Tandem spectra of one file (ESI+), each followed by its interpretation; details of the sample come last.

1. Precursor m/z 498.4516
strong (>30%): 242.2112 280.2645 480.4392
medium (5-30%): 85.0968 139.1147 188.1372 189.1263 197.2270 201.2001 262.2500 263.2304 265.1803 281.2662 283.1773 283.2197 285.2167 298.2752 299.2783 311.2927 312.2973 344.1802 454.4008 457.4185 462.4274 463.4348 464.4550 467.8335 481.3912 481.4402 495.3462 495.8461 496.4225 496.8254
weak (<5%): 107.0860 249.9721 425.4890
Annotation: The ion is C30H60NO4+. Estimated probability 0.99. RT = 7.9 min.
Peak assignments: 480.4392 = C30H58NO3+ (H2O lost) | 462.4274 = C30H56NO2+ (2 H2O lost) | 311.2927 = C20H39O2+ | 280.2645 = C18H34NO+ | 265.1803 = C16H25O3+ | 242.2112 = C14H28NO2+ | 197.2270 = C14H29+ | 189.1263 = C13H17O+ | 107.0860 = C8H11+

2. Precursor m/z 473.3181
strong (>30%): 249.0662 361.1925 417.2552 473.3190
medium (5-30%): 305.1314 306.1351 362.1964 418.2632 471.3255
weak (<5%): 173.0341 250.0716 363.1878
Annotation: Likely formula C29H45O3P ([M+H]+, ion C29H46O3P+). Estimated probability 0.92. RT = 8.4 min.
Peak assignments: 473.3190 = C29H46O3P+ (precursor) | 418.2632 = C25H39O3P+• | 417.2552 = C25H38O3P+ (C4H8 lost) | 361.1925 = C21H30O3P+ | 249.0662 = C13H14O3P+
Possible structures for C29H45O3P [M+H]+ (probability): CC(C)(C)c1ccc(OP(C)(=O)Oc2ccc(C(C)(C)C)cc2C(C)(C)C)c(C(C)(C)C)c1 (0.25) | bis(2,4-ditert-butylphenyl) methyl phosphite, COP(Oc1ccc(C(C)(C)C)cc1C(C)(C)C)Oc1ccc(C(C)(C)C)cc1C(C)(C)C (0.14) | Cc1cc(C(C)(C)C)c(OP(O)Oc2ccc(C(C)(C)C)cc2C(C)(C)C)c(C(C)(C)C)c1 (0.11) | something else (0.50)

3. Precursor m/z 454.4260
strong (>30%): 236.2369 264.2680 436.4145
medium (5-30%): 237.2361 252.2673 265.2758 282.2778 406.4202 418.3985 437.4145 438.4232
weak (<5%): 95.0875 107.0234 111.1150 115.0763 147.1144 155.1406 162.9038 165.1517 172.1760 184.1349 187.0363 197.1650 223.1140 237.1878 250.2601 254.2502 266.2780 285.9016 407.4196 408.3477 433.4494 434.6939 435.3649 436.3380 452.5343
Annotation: Level 3: Cer 28:1;O2 | C28H55NO3 | [M+H]+. RT = 8.4 min.
Peak assignments: 436.4145 = C28H54NO2+ (H2O lost) | 282.2778 = C18H36NO+ | 264.2680 = C18H34N+ | 252.2673 = C17H34N+ | 236.2369 = C16H30N+

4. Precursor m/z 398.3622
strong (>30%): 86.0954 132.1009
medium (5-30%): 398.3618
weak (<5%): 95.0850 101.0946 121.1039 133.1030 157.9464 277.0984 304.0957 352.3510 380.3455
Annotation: [M+H]+ of C24H47NO3; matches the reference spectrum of CCCCCCCCCCCCCCCCCC(=O)NC(CC(C)C)C(=O)O. Chain isomers are possible. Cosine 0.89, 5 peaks. RT = 8.1 min.
Peak assignments: 398.3618 = C24H48NO3+ (precursor) | 132.1009 = C6H14NO2+ | 95.0850 = C7H11+ | 86.0954 = C5H12N+

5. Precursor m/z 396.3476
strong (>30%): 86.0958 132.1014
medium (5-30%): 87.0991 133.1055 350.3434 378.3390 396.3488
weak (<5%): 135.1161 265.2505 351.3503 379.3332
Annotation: [M+H]+ of FA 18:1 amide of leucine, C24H45NO3; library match, given at the level the spectrum supports. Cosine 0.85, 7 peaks. RT = 7.7 min.
Peak assignments: 396.3488 = C24H46NO3+ (precursor) | 135.1161 = C10H15+ | 132.1014 = C6H14NO2+ | 86.0958 = C5H12N+

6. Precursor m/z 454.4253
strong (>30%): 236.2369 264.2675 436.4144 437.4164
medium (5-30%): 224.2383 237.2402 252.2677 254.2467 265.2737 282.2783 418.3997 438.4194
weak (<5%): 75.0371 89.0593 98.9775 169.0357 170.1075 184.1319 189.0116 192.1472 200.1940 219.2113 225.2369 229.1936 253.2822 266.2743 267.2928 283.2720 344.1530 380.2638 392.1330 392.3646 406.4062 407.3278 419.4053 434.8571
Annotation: ceramide; Cer 28:1;O2; C28H55NO3; [M+H]+. RT = 8.3 min.
Peak assignments: 436.4144 = C28H54NO2+ (H2O lost) | 282.2783 = C18H36NO+ | 264.2675 = C18H34N+ | 254.2467 = C16H32NO+ | 252.2677 = C17H34N+ | 236.2369 = C16H30N+

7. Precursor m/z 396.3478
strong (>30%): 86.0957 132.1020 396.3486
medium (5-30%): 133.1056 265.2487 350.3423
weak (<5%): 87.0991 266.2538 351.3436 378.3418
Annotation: C24H45NO3, seen as [M+H]+: FA 18:1 amide of leucine. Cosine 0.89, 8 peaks. RT = 7.7 min.
Peak assignments: 396.3486 = C24H46NO3+ (precursor) | 350.3423 = C23H44NO+ (CH2O2 lost) | 132.1020 = C6H14NO2+ | 86.0957 = C5H12N+

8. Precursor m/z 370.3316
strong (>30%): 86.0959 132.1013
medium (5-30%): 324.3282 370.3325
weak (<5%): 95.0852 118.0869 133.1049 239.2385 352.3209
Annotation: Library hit: Leu-C16:0; C22H43NO3; [M+H]+; CCCCCCCCCCCCCCCC(=O)NC(CC(C)C)C(=O)O. Branching and double-bond position are not determined by this spectrum. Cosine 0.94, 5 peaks. RT = 7.6 min.
Peak assignments: 370.3325 = C22H44NO3+ (precursor) | 352.3209 = C22H42NO2+ (H2O lost) | 132.1013 = C6H14NO2+ | 118.0869 = C5H12NO2+ | 95.0852 = C7H11+ | 86.0959 = C5H12N+

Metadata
Organism or sample type: Homo sapiens
MS platform: maXis
Study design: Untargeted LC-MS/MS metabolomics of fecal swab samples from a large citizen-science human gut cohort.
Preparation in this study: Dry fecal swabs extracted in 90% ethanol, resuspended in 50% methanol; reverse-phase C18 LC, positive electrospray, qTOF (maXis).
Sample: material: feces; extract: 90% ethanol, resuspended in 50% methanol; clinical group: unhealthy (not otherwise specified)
Title: AmericanGut3K dataset
MassIVE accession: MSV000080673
